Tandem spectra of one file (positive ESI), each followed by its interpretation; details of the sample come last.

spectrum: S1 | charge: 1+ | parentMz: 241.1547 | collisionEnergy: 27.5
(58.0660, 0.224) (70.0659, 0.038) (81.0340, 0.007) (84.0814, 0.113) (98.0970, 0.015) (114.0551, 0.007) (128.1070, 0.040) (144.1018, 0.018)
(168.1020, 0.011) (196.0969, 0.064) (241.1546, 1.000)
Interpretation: Ion formula C12H21N2O3+; adduct and structure open. Class: Carboxylic acids and derivatives.
Peak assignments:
  m/z 58.0660 C3H8N+
  m/z 70.0659 C4H8N+
  m/z 84.0814 C5H10N+
  m/z 98.0970 C6H12N+
  m/z 128.1070 C7H14NO+
  m/z 144.1018 C7H14NO2+ loss of C5H7NO
  m/z 168.1020 C9H14NO2+ loss of C3H7NO
  m/z 196.0969 C10H14NO3+ loss of C2H7N
  m/z 241.1546 C12H21N2O3+ precursor
Ranked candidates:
  N,N-dimethyl-prolyl-proline, C[N+]1(C)CCCC1C(=O)N1CCCC1C(=O)O as [M]+: 0.30
  CN(C)CCC=CC(=O)N1CCCC1C(=O)O as [M+H]+ (in silico): 0.03
  none of these: 0.67

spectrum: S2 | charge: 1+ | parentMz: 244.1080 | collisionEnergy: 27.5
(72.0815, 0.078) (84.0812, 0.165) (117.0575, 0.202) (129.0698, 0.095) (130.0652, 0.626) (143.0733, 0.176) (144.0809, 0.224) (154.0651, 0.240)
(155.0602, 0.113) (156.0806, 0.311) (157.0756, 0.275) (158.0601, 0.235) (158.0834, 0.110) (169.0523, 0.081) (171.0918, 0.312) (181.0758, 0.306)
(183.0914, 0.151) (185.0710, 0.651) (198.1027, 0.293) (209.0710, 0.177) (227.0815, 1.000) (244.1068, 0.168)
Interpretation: C13H14N3O2+; most likely C13H13N3O2 as [M+H]+. No structure assigned. Class: Indoles and derivatives.
Peak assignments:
  m/z 84.0812 C5H10N+
  m/z 117.0575 C8H7N+•
  m/z 129.0698 C10H9+
  m/z 130.0652 C9H8N+
  m/z 143.0733 C10H9N+•
  m/z 144.0809 C10H10N+
  m/z 154.0651 C11H8N+ loss of C2H6N2O2
  m/z 155.0602 C10H7N2+ loss of C3H7NO2
  m/z 156.0806 C11H10N+ loss of C2H4N2O2
  m/z 157.0756 C10H9N2+ loss of C3H5NO2
  m/z 158.0601 C10H8NO+ loss of C3H6N2O
  m/z 158.0834 C10H10N2+•
  m/z 171.0918 C11H11N2+ loss of C2H3NO2
  m/z 181.0758 C12H9N2+ loss of CH5NO2
  m/z 183.0914 C12H11N2+ loss of CH3NO2
  m/z 185.0710 C11H9N2O+ loss of C2H5NO
  m/z 198.1027 C12H12N3+ loss of CH2O2
  m/z 209.0710 C13H9N2O+ loss of H2O + NH3
  m/z 227.0815 C13H11N2O2+ loss of NH3
  m/z 244.1068 C13H14N3O2+ precursor
Ranked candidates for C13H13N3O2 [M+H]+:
  N#CCn1cc(CC(N)C(=O)O)c2ccccc21 (in silico): 0.13
  none of these: 0.87

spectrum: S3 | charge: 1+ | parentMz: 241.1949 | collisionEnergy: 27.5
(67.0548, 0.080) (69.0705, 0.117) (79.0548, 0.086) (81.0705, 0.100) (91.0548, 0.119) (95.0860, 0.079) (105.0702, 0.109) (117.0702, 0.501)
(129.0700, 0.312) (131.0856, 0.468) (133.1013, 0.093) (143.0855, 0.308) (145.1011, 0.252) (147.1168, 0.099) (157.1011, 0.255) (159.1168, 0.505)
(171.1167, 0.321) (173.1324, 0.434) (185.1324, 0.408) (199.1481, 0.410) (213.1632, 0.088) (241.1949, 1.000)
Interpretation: Ion formula C18H25+; adduct and structure open.
Peak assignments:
  m/z 67.0548 C5H7+
  m/z 69.0705 C5H9+
  m/z 79.0548 C6H7+
  m/z 81.0705 C6H9+
  m/z 91.0548 C7H7+
  m/z 95.0860 C7H11+
  m/z 105.0702 C8H9+
  m/z 117.0702 C9H9+
  m/z 129.0700 C10H9+
  m/z 131.0856 C10H11+
  m/z 133.1013 C10H13+
  m/z 143.0855 C11H11+ loss of C7H14
  m/z 145.1011 C11H13+ loss of C7H12
  m/z 147.1168 C11H15+ loss of C7H10
  m/z 157.1011 C12H13+ loss of C6H12
  m/z 159.1168 C12H15+ loss of C6H10
  m/z 171.1167 C13H15+ loss of C5H10
  m/z 173.1324 C13H17+ loss of C5H8
  m/z 185.1324 C14H17+ loss of C4H8
  m/z 199.1481 C15H19+ loss of C3H6
  m/z 213.1632 C16H21+ loss of C2H4
  m/z 241.1949 C18H25+ precursor

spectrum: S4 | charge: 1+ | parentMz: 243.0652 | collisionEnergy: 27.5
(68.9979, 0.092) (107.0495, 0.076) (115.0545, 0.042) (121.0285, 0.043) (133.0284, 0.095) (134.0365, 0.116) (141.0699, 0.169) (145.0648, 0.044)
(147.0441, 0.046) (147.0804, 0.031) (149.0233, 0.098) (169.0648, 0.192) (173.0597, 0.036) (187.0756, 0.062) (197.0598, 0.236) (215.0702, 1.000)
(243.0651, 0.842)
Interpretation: Best formula C14H10O4 as [M+H]+; not identified further.
Peak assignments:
  m/z 68.9979 C3HO2+
  m/z 107.0495 C7H7O+
  m/z 115.0545 C9H7+
  m/z 121.0285 C7H5O2+
  m/z 133.0284 C8H5O2+
  m/z 134.0365 C8H6O2+•
  m/z 141.0699 C11H9+
  m/z 145.0648 C10H9O+ loss of C4H2O3
  m/z 147.0441 C9H7O2+ loss of C5H4O2
  m/z 149.0233 C8H5O3+ loss of C6H6O
  m/z 169.0648 C12H9O+ loss of C2H2O3
  m/z 187.0756 C12H11O2+ loss of C2O2
  m/z 197.0598 C13H9O2+ loss of CH2O2
  m/z 215.0702 C13H11O3+ loss of CO
  m/z 243.0651 C14H11O4+ precursor

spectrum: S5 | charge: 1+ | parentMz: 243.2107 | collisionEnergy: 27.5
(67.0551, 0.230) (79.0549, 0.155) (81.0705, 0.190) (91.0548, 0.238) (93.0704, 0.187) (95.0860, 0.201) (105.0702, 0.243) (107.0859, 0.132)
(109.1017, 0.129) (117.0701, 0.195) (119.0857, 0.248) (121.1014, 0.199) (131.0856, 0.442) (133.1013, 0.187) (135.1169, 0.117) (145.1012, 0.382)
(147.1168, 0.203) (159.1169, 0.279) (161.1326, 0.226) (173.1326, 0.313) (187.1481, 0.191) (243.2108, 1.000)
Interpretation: Ion formula C18H27+; adduct and structure open.
Peak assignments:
  m/z 67.0551 C5H7+
  m/z 79.0549 C6H7+
  m/z 81.0705 C6H9+
  m/z 91.0548 C7H7+
  m/z 93.0704 C7H9+
  m/z 95.0860 C7H11+
  m/z 105.0702 C8H9+
  m/z 107.0859 C8H11+
  m/z 109.1017 C8H13+
  m/z 117.0701 C9H9+
  m/z 119.0857 C9H11+
  m/z 121.1014 C9H13+
  m/z 131.0856 C10H11+
  m/z 133.1013 C10H13+
  m/z 135.1169 C10H15+
  m/z 145.1012 C11H13+ loss of C7H14
  m/z 147.1168 C11H15+ loss of C7H12
  m/z 159.1169 C12H15+ loss of C6H12
  m/z 161.1326 C12H17+ loss of C6H10
  m/z 173.1326 C13H17+ loss of C5H10
  m/z 187.1481 C14H19+ loss of C4H8
  m/z 243.2108 C18H27+ precursor
Ranked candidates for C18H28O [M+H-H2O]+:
  CCC=CCC=CCC=CC=CC(O)CC=CCC (in silico): 0.04
  CCC=CCC=CC=CC(O)CC=CCC=CCC (in silico): 0.03
  CCC=CCC=CCC=CCC=CC=CC(O)CC (in silico): 0.03
  none of these: 0.90

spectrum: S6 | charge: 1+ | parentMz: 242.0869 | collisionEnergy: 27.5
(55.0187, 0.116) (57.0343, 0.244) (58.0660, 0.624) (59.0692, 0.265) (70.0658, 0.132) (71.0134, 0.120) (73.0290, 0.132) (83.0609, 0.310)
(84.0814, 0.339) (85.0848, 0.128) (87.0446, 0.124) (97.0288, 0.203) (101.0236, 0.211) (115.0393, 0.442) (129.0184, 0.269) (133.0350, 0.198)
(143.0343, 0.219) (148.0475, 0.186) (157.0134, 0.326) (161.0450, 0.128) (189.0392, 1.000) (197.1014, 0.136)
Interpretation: Ion formula C7H16NO8+; adduct and structure open.
Peak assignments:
  m/z 55.0187 C3H3O+
  m/z 57.0343 C3H5O+
  m/z 71.0134 C3H3O2+
  m/z 73.0290 C3H5O2+
  m/z 87.0446 C4H7O2+
  m/z 97.0288 C5H5O2+
  m/z 101.0236 C4H5O3+
  m/z 115.0393 C5H7O3+
  m/z 129.0184 C5H5O4+
  m/z 143.0343 C6H7O4+ loss of CH9NO4
  m/z 157.0134 C6H5O5+ loss of CH11NO3
  m/z 161.0450 C6H9O5+ loss of CH7NO3
  m/z 189.0392 C7H9O6+ loss of 2 H2O + NH3

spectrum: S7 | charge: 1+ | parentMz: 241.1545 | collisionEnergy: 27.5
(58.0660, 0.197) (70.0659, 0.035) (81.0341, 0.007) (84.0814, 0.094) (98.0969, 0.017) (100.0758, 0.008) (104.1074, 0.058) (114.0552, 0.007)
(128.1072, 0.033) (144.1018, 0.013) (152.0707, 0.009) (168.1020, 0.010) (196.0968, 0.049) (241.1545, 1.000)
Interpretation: Ion formula C12H21N2O3+; adduct and structure open. Class: Carboxylic acids and derivatives.
Peak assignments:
  m/z 58.0660 C3H8N+
  m/z 70.0659 C4H8N+
  m/z 84.0814 C5H10N+
  m/z 98.0969 C6H12N+
  m/z 100.0758 C5H10NO+
  m/z 104.1074 C5H14NO+
  m/z 128.1072 C7H14NO+
  m/z 144.1018 C7H14NO2+ loss of C5H7NO
  m/z 152.0707 C8H10NO2+ loss of C4H11NO
  m/z 168.1020 C9H14NO2+ loss of C3H7NO
  m/z 196.0968 C10H14NO3+ loss of C2H7N
  m/z 241.1545 C12H21N2O3+ precursor
Ranked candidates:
  N,N-dimethyl-prolyl-proline, C[N+]1(C)CCCC1C(=O)N1CCCC1C(=O)O as [M]+: 0.30
  CN(C)CCC=CC(=O)N1CCCC1C(=O)O as [M+H]+ (in silico): 0.03
  none of these: 0.67

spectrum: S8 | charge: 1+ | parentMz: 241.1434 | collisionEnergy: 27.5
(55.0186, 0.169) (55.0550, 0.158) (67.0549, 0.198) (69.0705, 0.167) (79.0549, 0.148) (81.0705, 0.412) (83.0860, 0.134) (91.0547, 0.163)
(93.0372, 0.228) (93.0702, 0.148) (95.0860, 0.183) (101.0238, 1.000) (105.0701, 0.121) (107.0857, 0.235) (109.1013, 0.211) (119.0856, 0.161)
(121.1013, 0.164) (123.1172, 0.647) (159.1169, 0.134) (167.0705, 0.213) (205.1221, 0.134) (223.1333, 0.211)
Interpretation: C13H21O4+; most likely C13H20O4 as [M+H]+. No structure assigned.
Peak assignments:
  m/z 55.0186 C3H3O+
  m/z 55.0550 C4H7+
  m/z 67.0549 C5H7+
  m/z 69.0705 C5H9+
  m/z 79.0549 C6H7+
  m/z 81.0705 C6H9+
  m/z 83.0860 C6H11+
  m/z 91.0547 C7H7+
  m/z 93.0702 C7H9+
  m/z 95.0860 C7H11+
  m/z 101.0238 C4H5O3+
  m/z 105.0701 C8H9+
  m/z 107.0857 C8H11+
  m/z 109.1013 C8H13+
  m/z 119.0856 C9H11+
  m/z 121.1013 C9H13+
  m/z 123.1172 C9H15+
  m/z 159.1169 C12H15+ loss of CH6O4
  m/z 167.0705 C9H11O3+ loss of C4H10O
  m/z 205.1221 C13H17O2+ loss of 2 H2O
  m/z 223.1333 C13H19O3+ loss of H2O

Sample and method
Source given for the study: Morus alba
MS platform: Q Exactive
Dataset: Reference metabolome of Morus alba, several tissues, redundant spectra removed
